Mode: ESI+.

Spectrum(SpectrumId=1, SelectedIonMz=234.1813, PrecursorCharge="1+", mz=[72.0812, 84.0810, 84.9599, 102.9704, 118.0499, 120.9809, 129.1024, 130.0864, 146.0814, 150.9768, 160.0970, 163.1080, 188.9562, 206.9666, 216.1229, 216.9512, 217.1552, 234.1815], relInt=[1000, 217, 578, 193, 59, 142, 68, 52, 897, 44, 54, 128, 51, 105, 43, 379, 496, 710], ion=["C4H10N+", "C5H10N+", "", "", "C4H8NO3+", "", "C6H13N2O+", "C6H12NO2+", "C6H12NO3+", "", "C7H14NO3+", "C6H15N2O3+", "", "", "", "", "C10H21N2O3+", "C10H24N3O3+ precursor"])
Assignment: Ion C10H24N3O3+, likely [M+H]+ of C10H23N3O3; structure open. RT = 0.9 min.
Structure candidates for C10H23N3O3 [M+H]+, most likely first: NCCCCNCCCNC(=O)C(O)CO (in silico) 10% | NCCCNCCCCNC(=O)C(O)CO (in silico) 7% | not listed 83%

Spectrum(SpectrumId=2, SelectedIonMz=347.0854, PrecursorCharge="1+", mz=[72.0811, 84.0809, 86.0965, 129.1024, 130.0864, 144.1021, 147.1129, 161.1285, 167.0218, 172.1082, 227.0429, 232.1661, 234.1451, 311.0622, 312.0472, 329.0746, 330.0578, 347.0858], relInt=[78, 283, 99, 200, 141, 44, 145, 55, 155, 43, 48, 21, 129, 59, 52, 306, 108, 1000], ion=["C4H10N+", "C5H10N+", "C5H12N+", "C6H13N2O+", "C6H12NO2+", "C7H14NO2+", "C6H15N2O2+", "C7H17N2O2+", "C5H8KN2O2+", "", "C7H12KN2O4+", "", "", "", "C11H15KNO7+", "C11H18KN2O7+", "C11H17KNO8+", "C11H20KN2O8+ precursor"])
Assignment: Ion C11H20KN2O8+, likely [M+K]+ of C11H20N2O8; structure open. Likely class: Carboxylic acids and derivatives. Another ion of the same compound would help confirm this. RT = 1.1 min

Spectrum(SpectrumId=3, SelectedIonMz=317.2180, PrecursorCharge="1+", mz=[70.0655, 72.0811, 84.0446, 84.0810, 86.0966, 101.1074, 116.0705, 129.1023, 130.0499, 130.0864, 143.1180, 144.1021, 147.0765, 147.1130, 161.1287, 186.1238, 204.1348, 317.2188], relInt=[211, 269, 87, 1000, 311, 40, 52, 970, 78, 109, 138, 268, 102, 108, 213, 63, 51, 363], ion=["C4H8N+", "C4H10N+", "C4H6NO+", "C5H10N+", "C5H12N+", "C5H13N2+", "C5H10NO2+", "C6H13N2O+", "C5H8NO3+", "C6H12NO2+", "C7H15N2O+", "C7H14NO2+", "C5H11N2O3+", "C6H15N2O2+", "", "C8H16N3O2+", "C8H18N3O3+", "C14H29N4O4+ precursor"])
Assignment: Level 3: related to the [M+H]+ ion of Lysyl-Isoleucine, CCC(C)C(NC(=O)C(N)CCCCN)C(=O)O, with +C2H3NO (+57.0215 Da). 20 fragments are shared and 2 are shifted. So [M+H]+ of C14H28N4O4. Treat the relationship as a lead only. RT = 1.2 min

Spectrum(SpectrumId=4, SelectedIonMz=252.1079, PrecursorCharge="1+", mz=[84.0446, 86.0602, 87.0443, 98.0602, 102.0551, 104.0707, 104.1071, 114.0551, 120.0657, 124.0757, 128.0708, 146.0814, 152.0708, 164.0427, 188.0922, 206.1026, 216.0872, 252.1079], relInt=[116, 189, 375, 113, 68, 139, 72, 123, 101, 89, 217, 83, 149, 98, 70, 375, 103, 1000], ion=["C4H6NO+", "C4H8NO+", "C4H7O2+", "C5H8NO+", "C4H8NO2+", "C4H10NO2+", "C5H14NO+", "C5H8NO2+", "C4H10NO3+", "C7H10NO+", "C6H10NO2+", "C6H12NO3+", "C8H10NO2+", "", "C8H14NO4+", "C8H16NO5+", "C9H14NO5+", "C9H18NO7+ precursor"])
Assignment: Ion C9H18NO7+, likely [M+H]+ of C9H17NO7; structure open. Likely class: Carboxylic acids and derivatives. RT = 1.4 min.
Structure candidates for C9H17NO7 [M+H]+, most likely first: O=C(O)CCC(NCC(O)C(O)CO)C(=O)O 13% | not listed 87%

Spectrum(SpectrumId=5, SelectedIonMz=189.1348, PrecursorCharge="1+", mz=[70.0655, 72.0811, 84.0810, 86.0966, 98.0602, 112.0871, 118.0866, 130.0865, 132.1018, 143.1183, 155.0816, 157.1086, 162.0914, 172.1083, 173.0922, 189.1350], relInt=[1000, 51, 77, 94, 18, 67, 22, 609, 14, 12, 11, 14, 14, 161, 11, 373], ion=["C4H8N+", "C4H10N+", "C5H10N+", "C5H12N+", "C5H8NO+", "C5H10N3+", "", "C6H12NO2+", "", "", "", "C6H13N4O+", "", "C7H14N3O2+", "", "C7H17N4O2+ precursor"])
Assignment: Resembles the [M+H]+ spectrum of Arginine (N=C(N)NCCCC(N)C(=O)O, m/z 175.1190); the precursor differs by +CH2. 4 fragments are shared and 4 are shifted. Ion C7H17N4O2+, neutral C7H16N4O2. Reads as one more CH2 (methylated form or homolog). The link is tentative. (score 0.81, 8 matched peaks). RT = 1.7 min

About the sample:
Species: Solanum lycopersicum
MS platform: Q Exactive
This injection: material: Skin; extract: methanol-water (1:1); method: Scherzo column, positive ESI, Q Exactive
Title: Tomato Endophyte Positive Mode
Tags: Tomato, Endophyte
Accession: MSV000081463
